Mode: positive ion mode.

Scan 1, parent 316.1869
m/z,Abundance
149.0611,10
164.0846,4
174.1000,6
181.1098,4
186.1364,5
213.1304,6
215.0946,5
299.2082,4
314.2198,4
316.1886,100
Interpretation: Best structure, with high confidence: Embutramide, CCC(CC)(CNC(=O)CCCO)c1cccc(OC)c1 (C17H27NO3, [M+Na]+). This ion alone may not settle the call. (p = 0.91). tR 4.5 min.
Annotated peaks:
  316.1886 precursor
  149.0611 C9H9O2+ loss of C8H18NNaO

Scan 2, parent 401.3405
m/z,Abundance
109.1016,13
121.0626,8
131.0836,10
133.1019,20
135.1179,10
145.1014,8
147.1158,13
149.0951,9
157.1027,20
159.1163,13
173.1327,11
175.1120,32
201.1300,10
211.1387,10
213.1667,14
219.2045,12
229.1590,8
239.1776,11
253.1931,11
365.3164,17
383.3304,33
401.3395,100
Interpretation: The ion is C27H45O2+. (p = 1.00). tR 8.0 min.
Candidates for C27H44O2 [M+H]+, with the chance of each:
  7-Oxocholesterol, CC(C)CCCC(C)C1CCC2C3C(=O)C=C4CC(O)CCC4(C)C3CCC12C 28%
  alfacalcidol, C=C1C(=CC=C2CCCC3(C)C2CCC3C(C)CCCC(C)C)CC(O)CC1O 8%
  CC(C)CCCC(C)C1C2OC2C2C3CC=C4CC(O)CCC4(C)C3CCC12C 3%
  not listed 61%
Annotated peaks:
  401.3395 precursor
  383.3304 C27H43O+ loss of H2O
  365.3164 C27H41+ loss of 2 H2O
  229.1590 C16H21O+ loss of C11H24O
  175.1120 C12H15O+
  173.1327 C13H17+
  159.1163 C12H15+
  157.1027 C12H13+
  149.0951 C10H13O+
  147.1158 C11H15+
  145.1014 C11H13+
  135.1179 C10H15+
  133.1019 C10H13+
  131.0836 C10H11+
  109.1016 C8H13+

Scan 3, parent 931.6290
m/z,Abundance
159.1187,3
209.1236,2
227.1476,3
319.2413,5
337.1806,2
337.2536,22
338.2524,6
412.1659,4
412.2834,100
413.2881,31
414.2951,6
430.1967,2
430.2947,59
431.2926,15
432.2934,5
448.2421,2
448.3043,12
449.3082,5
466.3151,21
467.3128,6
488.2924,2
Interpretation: The ion is C52H87N2O12+. (p = 1.00). tR 4.6 min.
Candidates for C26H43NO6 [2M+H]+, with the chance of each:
  glycocholic acid, CC(CCC(=O)NCC(=O)O)C1CCC2C3C(O)CC4CC(O)CCC4(C)C3CC(O)C12C 30%
  not listed 70%
Annotated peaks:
  430.2947 C26H40NO4+
  412.2834 C26H38NO3+
  338.2524 C16H36NO6+
  337.2536 C24H33O+
  319.2413 C24H31+

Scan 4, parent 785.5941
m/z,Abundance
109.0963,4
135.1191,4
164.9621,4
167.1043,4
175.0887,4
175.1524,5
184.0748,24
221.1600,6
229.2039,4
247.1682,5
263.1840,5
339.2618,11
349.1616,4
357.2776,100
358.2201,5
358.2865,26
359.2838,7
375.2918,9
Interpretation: The ion is C48H81O8+. Class: Steroids and steroid derivatives. (p = 0.99). tR 5.7 min.
Candidates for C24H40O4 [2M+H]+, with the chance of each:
  Deoxycholic acid, CC(CCC(=O)O)C1CCC2C3CCC4CC(O)CCC4(C)C3CC(O)C12C 30%
  not listed 70%
Annotated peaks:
  375.2918 C24H39O3+
  357.2776 C24H37O2+
  263.1840 C13H27O5+
  247.1682 C16H23O2+

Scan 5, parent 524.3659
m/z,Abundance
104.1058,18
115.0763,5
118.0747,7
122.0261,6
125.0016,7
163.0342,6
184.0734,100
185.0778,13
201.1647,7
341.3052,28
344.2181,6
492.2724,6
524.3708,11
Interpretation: The ion is C26H55NO7P+. (p = 1.00). tR 6.6 min.
Annotated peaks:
  524.3708 precursor
  344.2181 C14H35NO6P+ loss of C12H20O
  341.3052 C21H41O3+ loss of C5H14NO4P
  201.1647 C15H21+
  115.0763 C6H11O2+
  104.1058 C5H14NO+

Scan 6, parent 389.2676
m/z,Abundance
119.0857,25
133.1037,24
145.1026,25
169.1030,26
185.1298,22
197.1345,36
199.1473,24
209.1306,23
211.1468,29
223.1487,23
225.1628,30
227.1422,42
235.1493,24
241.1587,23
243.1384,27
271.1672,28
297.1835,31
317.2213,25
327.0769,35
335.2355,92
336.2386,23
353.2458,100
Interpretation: The ion is C24H37O4+. (p = 0.99). tR 4.7 min.
Annotated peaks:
  353.2458 C24H33O2+ loss of 2 H2O
  335.2355 C24H31O+ loss of 3 H2O
  271.1672 C18H23O2+ loss of C6H14O2
  243.1384 C16H19O2+ loss of C8H18O2
  241.1587 C17H21O+ loss of C7H16O3
  227.1422 C16H19O+ loss of C8H18O3
  225.1628 C17H21+ loss of C7H16O4
  211.1468 C16H19+ loss of C8H18O4
  209.1306 C16H17+ loss of C8H20O4
  199.1473 C15H19+ loss of C9H18O4
  145.1026 C11H13+
  119.0857 C9H11+

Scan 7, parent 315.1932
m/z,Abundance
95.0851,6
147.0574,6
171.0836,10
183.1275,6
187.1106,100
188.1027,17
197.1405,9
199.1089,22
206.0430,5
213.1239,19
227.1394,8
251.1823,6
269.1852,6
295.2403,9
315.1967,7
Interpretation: The ion is C18H28NaO3+. This ion alone may not settle the call. (p = 0.97). tR 5.8 min.
Annotated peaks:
  269.1852 C17H26NaO+ loss of CH2O2
  227.1394 C14H20NaO+ loss of C4H8O2
  213.1239 C13H18NaO+ loss of C5H10O2
  199.1089 C12H16NaO+ loss of C6H12O2
  95.0851 C7H11+

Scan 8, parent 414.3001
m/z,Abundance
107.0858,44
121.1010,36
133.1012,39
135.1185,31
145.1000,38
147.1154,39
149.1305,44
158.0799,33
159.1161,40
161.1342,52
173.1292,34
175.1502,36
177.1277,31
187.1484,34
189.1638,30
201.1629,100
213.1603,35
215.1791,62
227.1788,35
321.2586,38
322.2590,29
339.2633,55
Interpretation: The ion is C26H40NO3+. Class: Steroids and steroid derivatives. Possibly formed in the source. (p = 1.00). tR 5.0 min.
Annotated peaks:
  321.2586 C24H33+ loss of C2H7NO3
  227.1788 C17H23+ loss of C9H17NO3
  215.1791 C16H23+ loss of C10H17NO3
  201.1629 C15H21+
  189.1638 C14H21+
  187.1484 C14H19+
  177.1277 C12H17O+
  159.1161 C12H15+
  158.0799 C7H12NO3+
  149.1305 C11H17+
  147.1154 C11H15+
  145.1000 C11H13+
  133.1012 C10H13+
  121.1010 C9H13+
  107.0858 C8H11+

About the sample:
Source given for the study: animalia
MS platform: maXis
Preparation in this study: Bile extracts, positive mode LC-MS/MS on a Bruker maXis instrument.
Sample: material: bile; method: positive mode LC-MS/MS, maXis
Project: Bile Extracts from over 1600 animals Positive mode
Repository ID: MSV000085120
